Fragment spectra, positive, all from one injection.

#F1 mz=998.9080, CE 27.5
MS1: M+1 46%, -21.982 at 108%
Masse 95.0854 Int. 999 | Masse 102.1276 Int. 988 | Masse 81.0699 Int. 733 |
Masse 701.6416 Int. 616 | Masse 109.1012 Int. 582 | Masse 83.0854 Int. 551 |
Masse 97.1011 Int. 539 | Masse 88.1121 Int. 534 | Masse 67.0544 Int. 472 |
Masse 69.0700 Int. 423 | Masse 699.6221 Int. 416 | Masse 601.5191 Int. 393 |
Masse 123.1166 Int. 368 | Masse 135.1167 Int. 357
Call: Composition C64H120NO6+; not identified further. Likely class: Glycerolipids. Estimated probability 0.99. Retention 25.4 min.
Peak formulas, by exact mass: 701.6416 C46H85O4+; 601.5191 C39H69O4+; 135.1167 C10H15+; 123.1166 C9H15+; 109.1012 C8H13+; 97.1011 C7H13+; 95.0854 C7H11+; 83.0854 C6H11+; 81.0699 C6H9+; 69.0700 C5H9+; 67.0544 C5H7+

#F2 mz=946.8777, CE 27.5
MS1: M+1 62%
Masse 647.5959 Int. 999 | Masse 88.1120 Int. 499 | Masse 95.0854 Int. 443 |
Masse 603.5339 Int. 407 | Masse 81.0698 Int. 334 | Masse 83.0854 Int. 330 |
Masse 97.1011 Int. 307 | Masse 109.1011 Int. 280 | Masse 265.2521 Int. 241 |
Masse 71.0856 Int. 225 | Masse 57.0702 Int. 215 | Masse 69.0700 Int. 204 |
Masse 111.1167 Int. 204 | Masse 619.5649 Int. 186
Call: Composition C60H116NO6+; not identified further. Estimated probability 0.99. Retention 25.4 min.
Peak formulas, by exact mass: 647.5959 C42H79O4+; 619.5649 C40H75O4+; 603.5339 C39H71O4+; 265.2521 C18H33O+; 111.1167 C8H15+; 109.1011 C8H13+; 97.1011 C7H13+; 95.0854 C7H11+; 83.0854 C6H11+; 81.0698 C6H9+; 71.0856 C5H11+; 69.0700 C5H9+; 57.0702 C4H9+

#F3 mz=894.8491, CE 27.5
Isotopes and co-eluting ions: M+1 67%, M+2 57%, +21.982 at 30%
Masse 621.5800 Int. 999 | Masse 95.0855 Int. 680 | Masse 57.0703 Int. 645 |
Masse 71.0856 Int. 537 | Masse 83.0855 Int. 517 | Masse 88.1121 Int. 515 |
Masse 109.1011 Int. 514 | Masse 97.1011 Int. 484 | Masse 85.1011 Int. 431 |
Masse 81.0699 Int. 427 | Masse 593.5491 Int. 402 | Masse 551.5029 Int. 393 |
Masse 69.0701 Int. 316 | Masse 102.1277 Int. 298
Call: Composition C56H112NO6+; not identified further. Likely class: Glycerolipids. Estimated probability 0.97. Retention 25.4 min.
Peak formulas, by exact mass: 621.5800 C40H77O4+; 593.5491 C38H73O4+; 551.5029 C35H67O4+; 109.1011 C8H13+; 97.1011 C7H13+; 95.0855 C7H11+; 85.1011 C6H13+; 83.0855 C6H11+; 81.0699 C6H9+; 71.0856 C5H11+; 69.0701 C5H9+; 57.0703 C4H9+

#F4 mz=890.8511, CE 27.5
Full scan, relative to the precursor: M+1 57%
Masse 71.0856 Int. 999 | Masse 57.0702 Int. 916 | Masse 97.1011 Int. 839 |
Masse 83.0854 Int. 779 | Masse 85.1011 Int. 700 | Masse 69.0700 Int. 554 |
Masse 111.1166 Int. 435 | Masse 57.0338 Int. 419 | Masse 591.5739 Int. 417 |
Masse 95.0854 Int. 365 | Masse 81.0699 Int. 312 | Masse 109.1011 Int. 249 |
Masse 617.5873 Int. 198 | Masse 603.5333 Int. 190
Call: Tentative composition C57H112NO5+. Retention 25.4 min.
Peak formulas, by exact mass: 617.5873 C41H77O3+; 111.1166 C8H15+; 109.1011 C8H13+; 97.1011 C7H13+; 95.0854 C7H11+; 85.1011 C6H13+; 83.0854 C6H11+; 81.0699 C6H9+; 71.0856 C5H11+; 69.0700 C5H9+; 57.0702 C4H9+; 57.0338 C3H5O+

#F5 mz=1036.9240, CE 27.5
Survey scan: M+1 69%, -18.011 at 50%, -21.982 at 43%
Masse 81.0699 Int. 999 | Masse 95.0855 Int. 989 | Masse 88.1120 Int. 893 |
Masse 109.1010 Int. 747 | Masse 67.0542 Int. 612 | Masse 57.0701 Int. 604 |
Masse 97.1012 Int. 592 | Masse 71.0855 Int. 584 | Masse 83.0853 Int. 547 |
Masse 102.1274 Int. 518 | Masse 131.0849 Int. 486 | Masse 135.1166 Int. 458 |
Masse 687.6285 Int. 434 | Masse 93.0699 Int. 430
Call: Composition C67H122NO6+; not identified further. Estimated probability 0.96. Retention 25.4 min.
Peak formulas, by exact mass: 687.6285 C45H83O4+; 135.1166 C10H15+; 131.0849 C10H11+; 109.1010 C8H13+; 97.1012 C7H13+; 95.0855 C7H11+; 93.0699 C7H9+; 83.0853 C6H11+; 81.0699 C6H9+; 71.0855 C5H11+; 67.0542 C5H7+; 57.0701 C4H9+

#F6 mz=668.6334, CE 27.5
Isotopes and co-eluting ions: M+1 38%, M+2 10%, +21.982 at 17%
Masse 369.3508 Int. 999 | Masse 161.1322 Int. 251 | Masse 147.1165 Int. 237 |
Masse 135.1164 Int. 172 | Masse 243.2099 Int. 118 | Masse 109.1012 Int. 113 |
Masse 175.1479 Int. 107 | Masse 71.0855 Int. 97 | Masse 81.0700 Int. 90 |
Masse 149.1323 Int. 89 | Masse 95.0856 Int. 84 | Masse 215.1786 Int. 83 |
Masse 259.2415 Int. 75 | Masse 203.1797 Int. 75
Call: Level 3: CE 18:1 | C45H78O2 | [M+NH4]+. Retention 25.4 min.
Peak formulas, by exact mass: 369.3508 C27H45+; 259.2415 C19H31+; 243.2099 C18H27+; 215.1786 C16H23+; 203.1797 C15H23+; 175.1479 C13H19+; 161.1322 C12H17+; 149.1323 C11H17+; 147.1165 C11H15+; 135.1164 C10H15+; 109.1012 C8H13+; 95.0856 C7H11+; 81.0700 C6H9+; 71.0855 C5H11+

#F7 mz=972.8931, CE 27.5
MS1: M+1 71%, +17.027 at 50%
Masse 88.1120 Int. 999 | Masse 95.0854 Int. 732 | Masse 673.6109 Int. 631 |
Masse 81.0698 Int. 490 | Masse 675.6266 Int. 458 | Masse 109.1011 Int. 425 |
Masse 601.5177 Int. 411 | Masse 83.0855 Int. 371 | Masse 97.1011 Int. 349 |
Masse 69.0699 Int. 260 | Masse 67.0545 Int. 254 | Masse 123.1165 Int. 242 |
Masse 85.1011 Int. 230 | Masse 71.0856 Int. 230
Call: Composition C62H118NO6+; not identified further. Estimated probability 0.98. Retention 25.5 min.
Peak formulas, by exact mass: 675.6266 C44H83O4+; 673.6109 C44H81O4+; 601.5177 C39H69O4+; 123.1165 C9H15+; 109.1011 C8H13+; 97.1011 C7H13+; 95.0854 C7H11+; 85.1011 C6H13+; 83.0855 C6H11+; 81.0698 C6H9+; 71.0856 C5H11+; 69.0699 C5H9+; 67.0545 C5H7+

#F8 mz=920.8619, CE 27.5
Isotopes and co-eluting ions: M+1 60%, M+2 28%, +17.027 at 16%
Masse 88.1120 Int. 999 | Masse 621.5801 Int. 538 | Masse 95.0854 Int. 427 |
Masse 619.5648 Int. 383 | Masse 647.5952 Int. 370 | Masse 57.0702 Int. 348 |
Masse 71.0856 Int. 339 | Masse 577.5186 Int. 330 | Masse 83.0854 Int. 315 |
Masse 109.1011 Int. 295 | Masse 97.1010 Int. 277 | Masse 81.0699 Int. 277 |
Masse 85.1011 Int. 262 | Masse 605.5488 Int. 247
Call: Composition C58H114NO6+; not identified further. Estimated probability 0.98. Retention 25.5 min.
Peak formulas, by exact mass: 647.5952 C42H79O4+; 621.5801 C40H77O4+; 619.5648 C40H75O4+; 605.5488 C39H73O4+; 577.5186 C37H69O4+; 109.1011 C8H13+; 97.1010 C7H13+; 95.0854 C7H11+; 85.1011 C6H13+; 83.0854 C6H11+; 81.0699 C6H9+; 71.0856 C5H11+; 57.0702 C4H9+

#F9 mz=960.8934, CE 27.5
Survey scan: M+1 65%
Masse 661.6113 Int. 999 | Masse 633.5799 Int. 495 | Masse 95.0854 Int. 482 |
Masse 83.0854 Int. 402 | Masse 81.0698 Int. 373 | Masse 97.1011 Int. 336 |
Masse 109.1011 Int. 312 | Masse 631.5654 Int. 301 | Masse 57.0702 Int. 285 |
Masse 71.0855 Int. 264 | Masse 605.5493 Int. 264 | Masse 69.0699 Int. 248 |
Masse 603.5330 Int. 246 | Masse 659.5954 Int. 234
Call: Composition C61H118NO6+; not identified further. Estimated probability 1.00. Retention 25.5 min.
Peak formulas, by exact mass: 661.6113 C43H81O4+; 659.5954 C43H79O4+; 633.5799 C41H77O4+; 631.5654 C41H75O4+; 605.5493 C39H73O4+; 603.5330 C39H71O4+; 109.1011 C8H13+; 97.1011 C7H13+; 95.0854 C7H11+; 83.0854 C6H11+; 81.0698 C6H9+; 71.0855 C5H11+; 69.0699 C5H9+; 57.0702 C4H9+

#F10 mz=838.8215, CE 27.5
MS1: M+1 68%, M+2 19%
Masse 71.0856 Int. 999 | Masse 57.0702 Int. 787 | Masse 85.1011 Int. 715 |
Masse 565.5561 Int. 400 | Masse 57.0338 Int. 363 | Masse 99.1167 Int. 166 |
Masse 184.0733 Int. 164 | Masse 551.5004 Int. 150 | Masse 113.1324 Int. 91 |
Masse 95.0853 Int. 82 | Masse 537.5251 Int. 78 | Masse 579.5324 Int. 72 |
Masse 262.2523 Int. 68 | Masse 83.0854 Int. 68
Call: Tentative composition C53H108NO5+. Retention 25.5 min.
Peak formulas, by exact mass: 565.5561 C37H73O3+; 537.5251 C35H69O3+; 262.2523 C18H32N+; 113.1324 C8H17+; 99.1167 C7H15+; 95.0853 C7H11+; 85.1011 C6H13+; 83.0854 C6H11+; 71.0856 C5H11+; 57.0702 C4H9+; 57.0338 C3H5O+

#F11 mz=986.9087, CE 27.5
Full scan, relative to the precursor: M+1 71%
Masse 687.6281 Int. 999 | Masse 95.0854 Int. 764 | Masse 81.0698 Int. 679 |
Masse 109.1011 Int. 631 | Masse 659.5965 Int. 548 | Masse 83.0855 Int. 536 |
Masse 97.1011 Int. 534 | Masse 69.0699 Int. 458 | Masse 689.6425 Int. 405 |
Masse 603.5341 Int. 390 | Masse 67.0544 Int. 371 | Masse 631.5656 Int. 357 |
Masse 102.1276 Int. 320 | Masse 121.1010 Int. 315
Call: Composition C63H120NO6+; not identified further. Likely class: Glycerolipids. Estimated probability 1.00. Retention 25.5 min.
Peak formulas, by exact mass: 689.6425 C45H85O4+; 687.6281 C45H83O4+; 659.5965 C43H79O4+; 631.5656 C41H75O4+; 603.5341 C39H71O4+; 121.1010 C9H13+; 109.1011 C8H13+; 97.1011 C7H13+; 95.0854 C7H11+; 83.0855 C6H11+; 81.0698 C6H9+; 69.0699 C5H9+; 67.0544 C5H7+

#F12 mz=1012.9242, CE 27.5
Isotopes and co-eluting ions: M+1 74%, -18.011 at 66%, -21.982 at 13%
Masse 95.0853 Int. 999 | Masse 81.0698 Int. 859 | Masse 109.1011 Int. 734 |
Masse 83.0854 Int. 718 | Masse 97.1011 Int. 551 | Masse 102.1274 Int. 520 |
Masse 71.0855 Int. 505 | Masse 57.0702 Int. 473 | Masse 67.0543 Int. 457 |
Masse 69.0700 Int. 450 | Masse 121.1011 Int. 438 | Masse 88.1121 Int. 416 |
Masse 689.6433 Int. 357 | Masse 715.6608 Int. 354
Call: Composition C65H122NO6+; not identified further. Likely class: Glycerolipids. Estimated probability 0.95. Retention 25.6 min.
Peak formulas, by exact mass: 715.6608 C47H87O4+; 689.6433 C45H85O4+; 121.1011 C9H13+; 109.1011 C8H13+; 97.1011 C7H13+; 95.0853 C7H11+; 83.0854 C6H11+; 81.0698 C6H9+; 71.0855 C5H11+; 69.0700 C5H9+; 67.0543 C5H7+; 57.0702 C4H9+

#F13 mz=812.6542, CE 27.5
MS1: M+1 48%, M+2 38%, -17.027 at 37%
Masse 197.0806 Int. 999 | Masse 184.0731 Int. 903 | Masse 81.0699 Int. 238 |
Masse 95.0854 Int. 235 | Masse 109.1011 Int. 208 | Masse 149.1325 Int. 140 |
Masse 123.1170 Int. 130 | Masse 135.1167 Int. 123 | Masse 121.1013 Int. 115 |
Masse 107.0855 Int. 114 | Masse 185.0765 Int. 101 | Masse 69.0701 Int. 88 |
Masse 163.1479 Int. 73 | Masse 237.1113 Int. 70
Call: Formula only (level 4): ion C47H91NO7P+; adduct uncertain. Retention 25.6 min.
Peak formulas, by exact mass: 237.1113 C13H17O4+; 197.0806 C10H13O4+; 163.1479 C12H19+; 149.1325 C11H17+; 135.1167 C10H15+; 123.1170 C9H15+; 121.1013 C9H13+; 109.1011 C8H13+; 107.0855 C8H11+; 95.0854 C7H11+; 81.0699 C6H9+; 69.0701 C5H9+

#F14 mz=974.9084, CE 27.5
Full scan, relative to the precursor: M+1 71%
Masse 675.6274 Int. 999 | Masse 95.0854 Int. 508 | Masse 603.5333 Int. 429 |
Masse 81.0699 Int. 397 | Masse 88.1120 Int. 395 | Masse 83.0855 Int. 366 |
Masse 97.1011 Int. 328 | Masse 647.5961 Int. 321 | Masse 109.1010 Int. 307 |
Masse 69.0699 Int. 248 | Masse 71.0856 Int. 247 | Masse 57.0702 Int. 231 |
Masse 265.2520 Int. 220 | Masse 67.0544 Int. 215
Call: Composition C62H120NO6+; not identified further. Estimated probability 0.99. Retention 25.6 min.
Peak formulas, by exact mass: 675.6274 C44H83O4+; 647.5961 C42H79O4+; 603.5333 C39H71O4+; 265.2520 C18H33O+; 109.1010 C8H13+; 97.1011 C7H13+; 95.0854 C7H11+; 83.0855 C6H11+; 81.0699 C6H9+; 71.0856 C5H11+; 69.0699 C5H9+; 67.0544 C5H7+; 57.0702 C4H9+

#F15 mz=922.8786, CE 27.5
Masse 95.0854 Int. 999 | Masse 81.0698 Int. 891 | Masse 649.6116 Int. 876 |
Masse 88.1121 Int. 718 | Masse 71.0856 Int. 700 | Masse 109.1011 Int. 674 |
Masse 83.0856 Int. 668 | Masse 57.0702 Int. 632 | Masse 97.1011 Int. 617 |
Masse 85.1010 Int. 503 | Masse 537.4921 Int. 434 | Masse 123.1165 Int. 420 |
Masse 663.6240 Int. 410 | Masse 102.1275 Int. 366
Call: Composition C58H116NO6+; not identified further. Likely class: Glycerolipids. Estimated probability 0.94. Retention 25.7 min.
Peak formulas, by exact mass: 649.6116 C42H81O4+; 123.1165 C9H15+; 109.1011 C8H13+; 97.1011 C7H13+; 95.0854 C7H11+; 85.1010 C6H13+; 83.0856 C6H11+; 81.0698 C6H9+; 71.0856 C5H11+; 57.0702 C4H9+

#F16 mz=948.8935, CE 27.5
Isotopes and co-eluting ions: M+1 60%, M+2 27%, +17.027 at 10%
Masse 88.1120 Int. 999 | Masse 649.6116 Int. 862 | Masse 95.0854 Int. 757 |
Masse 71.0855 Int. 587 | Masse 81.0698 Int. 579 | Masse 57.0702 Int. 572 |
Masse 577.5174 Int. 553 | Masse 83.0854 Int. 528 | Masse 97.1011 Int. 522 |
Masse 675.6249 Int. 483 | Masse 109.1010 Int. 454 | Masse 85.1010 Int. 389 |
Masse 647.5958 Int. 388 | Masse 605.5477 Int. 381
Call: Composition C60H118NO6+; not identified further. Estimated probability 0.99. Retention 25.8 min.
Peak formulas, by exact mass: 649.6116 C42H81O4+; 647.5958 C42H79O4+; 605.5477 C39H73O4+; 577.5174 C37H69O4+; 109.1010 C8H13+; 97.1011 C7H13+; 95.0854 C7H11+; 85.1010 C6H13+; 83.0854 C6H11+; 81.0698 C6H9+; 71.0855 C5H11+; 57.0702 C4H9+

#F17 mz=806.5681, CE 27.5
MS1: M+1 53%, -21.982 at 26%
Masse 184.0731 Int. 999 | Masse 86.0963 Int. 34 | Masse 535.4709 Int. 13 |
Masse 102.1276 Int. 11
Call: Composition C46H81NO8P+; not identified further. Estimated probability 0.96. Retention 25.8 min.

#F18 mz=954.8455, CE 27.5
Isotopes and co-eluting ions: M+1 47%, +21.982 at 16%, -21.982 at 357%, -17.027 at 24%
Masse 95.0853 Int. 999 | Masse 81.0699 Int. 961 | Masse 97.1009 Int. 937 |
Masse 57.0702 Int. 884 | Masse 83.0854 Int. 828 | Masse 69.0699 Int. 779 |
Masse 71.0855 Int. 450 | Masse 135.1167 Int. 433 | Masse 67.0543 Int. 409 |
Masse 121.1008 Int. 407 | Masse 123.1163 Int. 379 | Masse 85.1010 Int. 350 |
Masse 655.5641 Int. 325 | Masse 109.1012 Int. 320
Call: Composition C61H112NO6+; not identified further. Estimated probability 0.93. Retention 25.8 min.
Peak formulas, by exact mass: 655.5641 C43H75O4+; 135.1167 C10H15+; 123.1163 C9H15+; 121.1008 C9H13+; 109.1012 C8H13+; 97.1009 C7H13+; 95.0853 C7H11+; 85.1010 C6H13+; 83.0854 C6H11+; 81.0699 C6H9+; 71.0855 C5H11+; 69.0699 C5H9+; 67.0543 C5H7+; 57.0702 C4H9+

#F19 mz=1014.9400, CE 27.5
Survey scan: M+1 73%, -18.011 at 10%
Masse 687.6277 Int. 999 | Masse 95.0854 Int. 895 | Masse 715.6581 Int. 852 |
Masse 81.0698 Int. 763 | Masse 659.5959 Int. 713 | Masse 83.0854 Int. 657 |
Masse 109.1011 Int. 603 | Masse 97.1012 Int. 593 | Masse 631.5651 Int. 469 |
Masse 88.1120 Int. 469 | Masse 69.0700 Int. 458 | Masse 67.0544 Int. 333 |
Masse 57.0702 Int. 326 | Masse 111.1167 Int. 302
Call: Composition C65H124NO6+; not identified further. Likely class: Glycerolipids. Estimated probability 0.99. Retention 25.8 min.
Peak formulas, by exact mass: 715.6581 C47H87O4+; 687.6277 C45H83O4+; 659.5959 C43H79O4+; 631.5651 C41H75O4+; 111.1167 C8H15+; 109.1011 C8H13+; 97.1012 C7H13+; 95.0854 C7H11+; 83.0854 C6H11+; 81.0698 C6H9+; 69.0700 C5H9+; 67.0544 C5H7+; 57.0702 C4H9+

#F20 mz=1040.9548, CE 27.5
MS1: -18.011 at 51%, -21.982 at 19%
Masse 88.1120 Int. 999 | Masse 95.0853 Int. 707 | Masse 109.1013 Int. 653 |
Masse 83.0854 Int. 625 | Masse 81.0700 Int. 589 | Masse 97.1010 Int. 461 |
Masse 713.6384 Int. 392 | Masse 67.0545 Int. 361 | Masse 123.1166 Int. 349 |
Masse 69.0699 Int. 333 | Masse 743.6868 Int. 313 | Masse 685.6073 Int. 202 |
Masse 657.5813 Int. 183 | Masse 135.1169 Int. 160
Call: Composition C67H126NO6+; not identified further. Likely class: Glycerolipids. Estimated probability 0.94. Retention 25.8 min.
Peak formulas, by exact mass: 657.5813 C43H77O4+; 135.1169 C10H15+; 123.1166 C9H15+; 109.1013 C8H13+; 97.1010 C7H13+; 95.0853 C7H11+; 83.0854 C6H11+; 81.0700 C6H9+; 69.0699 C5H9+; 67.0545 C5H7+

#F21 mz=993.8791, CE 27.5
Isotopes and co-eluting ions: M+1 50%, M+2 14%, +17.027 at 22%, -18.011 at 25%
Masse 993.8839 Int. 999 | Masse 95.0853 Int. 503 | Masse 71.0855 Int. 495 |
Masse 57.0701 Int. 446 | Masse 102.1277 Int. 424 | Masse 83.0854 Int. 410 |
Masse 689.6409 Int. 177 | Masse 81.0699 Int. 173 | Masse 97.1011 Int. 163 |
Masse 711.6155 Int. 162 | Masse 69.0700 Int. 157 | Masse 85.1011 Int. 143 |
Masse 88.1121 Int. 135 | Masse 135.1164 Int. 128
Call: Tentative composition C63H118NaO6+. Retention 25.8 min.
Peak formulas, by exact mass: 993.8839 C63H118NaO6+ (precursor); 135.1164 C10H15+; 97.1011 C7H13+; 95.0853 C7H11+; 85.1011 C6H13+; 83.0854 C6H11+; 81.0699 C6H9+; 71.0855 C5H11+; 69.0700 C5H9+; 57.0701 C4H9+

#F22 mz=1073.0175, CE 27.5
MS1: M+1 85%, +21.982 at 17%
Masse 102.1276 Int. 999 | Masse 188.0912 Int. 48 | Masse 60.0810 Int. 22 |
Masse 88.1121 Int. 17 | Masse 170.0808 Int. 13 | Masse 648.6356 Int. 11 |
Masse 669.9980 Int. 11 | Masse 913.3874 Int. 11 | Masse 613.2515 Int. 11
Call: Unknown. Retention 25.9 min.

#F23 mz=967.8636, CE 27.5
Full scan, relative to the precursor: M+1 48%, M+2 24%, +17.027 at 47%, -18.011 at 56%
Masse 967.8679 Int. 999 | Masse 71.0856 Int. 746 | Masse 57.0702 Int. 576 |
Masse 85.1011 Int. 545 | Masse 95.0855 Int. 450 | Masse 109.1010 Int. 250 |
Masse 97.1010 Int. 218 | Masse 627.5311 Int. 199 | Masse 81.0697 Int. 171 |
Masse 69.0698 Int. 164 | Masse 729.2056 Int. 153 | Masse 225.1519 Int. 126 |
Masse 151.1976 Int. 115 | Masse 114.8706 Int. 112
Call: Tentative composition C61H116NaO6+. Retention 25.9 min.
Peak formulas, by exact mass: 967.8679 C61H116NaO6+ (precursor); 627.5311 C39H72NaO4+; 109.1010 C8H13+; 97.1010 C7H13+; 95.0855 C7H11+; 85.1011 C6H13+; 81.0697 C6H9+; 71.0856 C5H11+; 69.0698 C5H9+; 57.0702 C4H9+

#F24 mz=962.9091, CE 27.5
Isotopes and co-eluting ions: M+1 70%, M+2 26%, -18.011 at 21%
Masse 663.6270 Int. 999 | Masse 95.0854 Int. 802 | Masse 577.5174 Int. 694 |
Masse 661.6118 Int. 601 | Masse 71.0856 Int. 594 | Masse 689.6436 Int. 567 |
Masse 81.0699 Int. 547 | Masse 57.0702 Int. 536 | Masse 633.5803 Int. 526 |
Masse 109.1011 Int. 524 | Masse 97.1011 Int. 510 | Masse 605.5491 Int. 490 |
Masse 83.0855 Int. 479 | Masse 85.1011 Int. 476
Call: Composition C61H120NO6+; not identified further. Estimated probability 0.99. Retention 25.9 min.
Peak formulas, by exact mass: 689.6436 C45H85O4+; 663.6270 C43H83O4+; 661.6118 C43H81O4+; 633.5803 C41H77O4+; 605.5491 C39H73O4+; 577.5174 C37H69O4+; 109.1011 C8H13+; 97.1011 C7H13+; 95.0854 C7H11+; 85.1011 C6H13+; 83.0855 C6H11+; 81.0699 C6H9+; 71.0856 C5H11+; 57.0702 C4H9+

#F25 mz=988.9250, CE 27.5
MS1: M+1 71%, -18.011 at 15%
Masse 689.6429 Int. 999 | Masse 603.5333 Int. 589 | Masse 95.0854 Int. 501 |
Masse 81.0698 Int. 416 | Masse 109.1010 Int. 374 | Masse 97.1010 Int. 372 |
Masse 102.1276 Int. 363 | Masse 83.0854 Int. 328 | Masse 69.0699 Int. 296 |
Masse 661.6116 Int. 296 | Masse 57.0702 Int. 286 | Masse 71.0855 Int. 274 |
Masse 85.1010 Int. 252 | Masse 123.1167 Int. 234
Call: Composition C63H122NO6+; not identified further. Likely class: Glycerolipids. Estimated probability 1.00. Retention 25.9 min.
Peak formulas, by exact mass: 689.6429 C45H85O4+; 661.6116 C43H81O4+; 603.5333 C39H71O4+; 123.1167 C9H15+; 109.1010 C8H13+; 97.1010 C7H13+; 95.0854 C7H11+; 85.1010 C6H13+; 83.0854 C6H11+; 81.0698 C6H9+; 71.0855 C5H11+; 69.0699 C5H9+; 57.0702 C4H9+

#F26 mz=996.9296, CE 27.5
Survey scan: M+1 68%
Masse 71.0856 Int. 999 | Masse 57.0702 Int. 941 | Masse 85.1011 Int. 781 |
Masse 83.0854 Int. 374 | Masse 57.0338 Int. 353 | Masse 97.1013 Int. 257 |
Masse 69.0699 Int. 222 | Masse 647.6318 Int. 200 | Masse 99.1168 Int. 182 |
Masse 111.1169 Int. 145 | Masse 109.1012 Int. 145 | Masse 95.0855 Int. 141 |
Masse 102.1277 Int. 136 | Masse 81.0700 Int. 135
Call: Composition C65H122NO5+; not identified further. Another ion of the same compound would help confirm this. Estimated probability 0.92. Retention 25.9 min.
Peak formulas, by exact mass: 647.6318 C43H83O3+; 111.1169 C8H15+; 109.1012 C8H13+; 102.1277 C6H16N+; 99.1168 C7H15+; 97.1013 C7H13+; 95.0855 C7H11+; 85.1011 C6H13+; 83.0854 C6H11+; 81.0700 C6H9+; 71.0856 C5H11+; 69.0699 C5H9+; 57.0702 C4H9+; 57.0338 C3H5O+

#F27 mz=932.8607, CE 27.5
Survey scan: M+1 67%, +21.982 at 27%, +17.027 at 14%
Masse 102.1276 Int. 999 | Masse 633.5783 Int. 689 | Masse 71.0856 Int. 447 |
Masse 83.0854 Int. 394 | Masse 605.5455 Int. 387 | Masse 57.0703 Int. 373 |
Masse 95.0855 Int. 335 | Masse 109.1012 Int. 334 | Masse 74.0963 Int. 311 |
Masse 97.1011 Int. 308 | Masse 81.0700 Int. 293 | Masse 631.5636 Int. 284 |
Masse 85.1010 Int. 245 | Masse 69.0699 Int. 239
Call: Composition C59H114NO6+; not identified further. Estimated probability 0.98. Retention 25.9 min.
Peak formulas, by exact mass: 633.5783 C41H77O4+; 631.5636 C41H75O4+; 109.1012 C8H13+; 97.1011 C7H13+; 95.0855 C7H11+; 85.1010 C6H13+; 83.0854 C6H11+; 81.0700 C6H9+; 71.0856 C5H11+; 69.0699 C5H9+; 57.0703 C4H9+

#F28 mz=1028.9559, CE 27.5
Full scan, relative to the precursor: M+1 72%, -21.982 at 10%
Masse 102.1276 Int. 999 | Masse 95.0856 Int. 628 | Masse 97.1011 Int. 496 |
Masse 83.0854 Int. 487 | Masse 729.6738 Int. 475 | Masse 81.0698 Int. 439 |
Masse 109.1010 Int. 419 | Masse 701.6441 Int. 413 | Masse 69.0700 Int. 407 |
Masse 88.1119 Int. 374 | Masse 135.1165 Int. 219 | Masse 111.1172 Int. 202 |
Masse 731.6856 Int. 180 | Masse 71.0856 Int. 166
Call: Composition C66H126NO6+; not identified further. Estimated probability 0.98. Retention 25.9 min.
Peak formulas, by exact mass: 729.6738 C48H89O4+; 701.6441 C46H85O4+; 135.1165 C10H15+; 111.1172 C8H15+; 109.1010 C8H13+; 97.1011 C7H13+; 95.0856 C7H11+; 83.0854 C6H11+; 81.0698 C6H9+; 71.0856 C5H11+; 69.0700 C5H9+

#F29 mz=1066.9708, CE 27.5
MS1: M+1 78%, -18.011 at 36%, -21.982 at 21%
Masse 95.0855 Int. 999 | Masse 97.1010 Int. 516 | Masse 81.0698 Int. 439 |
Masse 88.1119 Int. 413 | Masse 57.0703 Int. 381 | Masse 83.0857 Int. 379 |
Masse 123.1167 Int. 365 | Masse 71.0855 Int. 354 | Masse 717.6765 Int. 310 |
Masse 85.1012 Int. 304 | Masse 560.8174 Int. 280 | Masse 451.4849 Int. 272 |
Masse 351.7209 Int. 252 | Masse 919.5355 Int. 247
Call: Composition C69H128NO6+; not identified further. Likely class: Glycerolipids. Estimated probability 0.99. Retention 26.0 min.
Peak formulas, by exact mass: 717.6765 C47H89O4+; 123.1167 C9H15+; 97.1010 C7H13+; 95.0855 C7H11+; 85.1012 C6H13+; 83.0857 C6H11+; 81.0698 C6H9+; 71.0855 C5H11+; 57.0703 C4H9+

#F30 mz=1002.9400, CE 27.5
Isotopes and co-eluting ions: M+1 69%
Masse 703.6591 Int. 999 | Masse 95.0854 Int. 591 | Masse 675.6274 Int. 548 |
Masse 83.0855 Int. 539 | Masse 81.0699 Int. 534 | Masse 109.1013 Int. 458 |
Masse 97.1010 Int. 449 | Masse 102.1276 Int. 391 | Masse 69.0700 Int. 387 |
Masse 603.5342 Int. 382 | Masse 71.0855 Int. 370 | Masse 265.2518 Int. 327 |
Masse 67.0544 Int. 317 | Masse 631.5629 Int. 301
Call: Composition C64H124NO6+; not identified further. Estimated probability 0.99. Retention 26.0 min.
Peak formulas, by exact mass: 703.6591 C46H87O4+; 675.6274 C44H83O4+; 631.5629 C41H75O4+; 603.5342 C39H71O4+; 265.2518 C18H33O+; 109.1013 C8H13+; 97.1010 C7H13+; 95.0854 C7H11+; 83.0855 C6H11+; 81.0699 C6H9+; 71.0855 C5H11+; 69.0700 C5H9+; 67.0544 C5H7+

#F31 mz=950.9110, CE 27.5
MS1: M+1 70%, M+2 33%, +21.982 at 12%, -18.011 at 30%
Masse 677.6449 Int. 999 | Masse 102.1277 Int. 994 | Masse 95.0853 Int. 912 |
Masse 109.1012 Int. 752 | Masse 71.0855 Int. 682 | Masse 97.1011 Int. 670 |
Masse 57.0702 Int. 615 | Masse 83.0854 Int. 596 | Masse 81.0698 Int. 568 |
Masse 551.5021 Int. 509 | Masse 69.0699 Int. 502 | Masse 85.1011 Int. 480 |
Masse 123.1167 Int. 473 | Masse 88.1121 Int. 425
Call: Composition C60H120NO6+; not identified further. Likely class: Glycerolipids. Estimated probability 0.98. Retention 26.0 min.
Peak formulas, by exact mass: 677.6449 C44H85O4+; 551.5021 C35H67O4+; 123.1167 C9H15+; 109.1012 C8H13+; 97.1011 C7H13+; 95.0853 C7H11+; 85.1011 C6H13+; 83.0854 C6H11+; 81.0698 C6H9+; 71.0855 C5H11+; 69.0699 C5H9+; 57.0702 C4H9+

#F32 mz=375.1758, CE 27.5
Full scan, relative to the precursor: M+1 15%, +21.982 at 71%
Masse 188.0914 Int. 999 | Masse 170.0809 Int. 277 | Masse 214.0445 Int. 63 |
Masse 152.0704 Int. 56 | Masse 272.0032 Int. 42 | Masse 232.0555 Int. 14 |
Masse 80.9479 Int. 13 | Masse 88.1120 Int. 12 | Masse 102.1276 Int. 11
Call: Composition C16H27N2O8+; not identified further. Estimated probability 0.97. Retention 26.0 min.
Peak formulas, by exact mass: 188.0914 C8H14NO4+; 170.0809 C8H12NO3+; 152.0704 C8H10NO2+

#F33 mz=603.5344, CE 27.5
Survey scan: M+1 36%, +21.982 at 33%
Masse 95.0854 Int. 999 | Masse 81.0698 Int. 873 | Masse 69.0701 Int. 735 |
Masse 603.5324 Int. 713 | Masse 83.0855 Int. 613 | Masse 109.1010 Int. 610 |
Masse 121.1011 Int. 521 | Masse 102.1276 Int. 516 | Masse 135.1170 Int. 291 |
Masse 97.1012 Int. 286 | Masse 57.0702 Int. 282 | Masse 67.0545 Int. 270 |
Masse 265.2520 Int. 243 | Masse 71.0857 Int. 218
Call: Likely formula C39H72O5 ([M+H-H2O]+, ion C39H71O4+). Estimated probability 0.95. Retention 26.1 min.
Peak formulas, by exact mass: 603.5324 C39H71O4+ (precursor); 265.2520 C18H33O+; 135.1170 C10H15+; 121.1011 C9H13+; 109.1010 C8H13+; 97.1012 C7H13+; 95.0854 C7H11+; 83.0855 C6H11+; 81.0698 C6H9+; 71.0857 C5H11+; 69.0701 C5H9+; 67.0545 C5H7+; 57.0702 C4H9+

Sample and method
MS platform: Thermo Q Exactive Orbitrap
Study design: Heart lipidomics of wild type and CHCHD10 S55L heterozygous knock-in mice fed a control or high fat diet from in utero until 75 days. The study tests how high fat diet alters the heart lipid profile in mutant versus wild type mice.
Run type: pooled QC
Method: positive mode
Sample metadata: treatment: Control Diet; material: Heart; genotype: WT
Title: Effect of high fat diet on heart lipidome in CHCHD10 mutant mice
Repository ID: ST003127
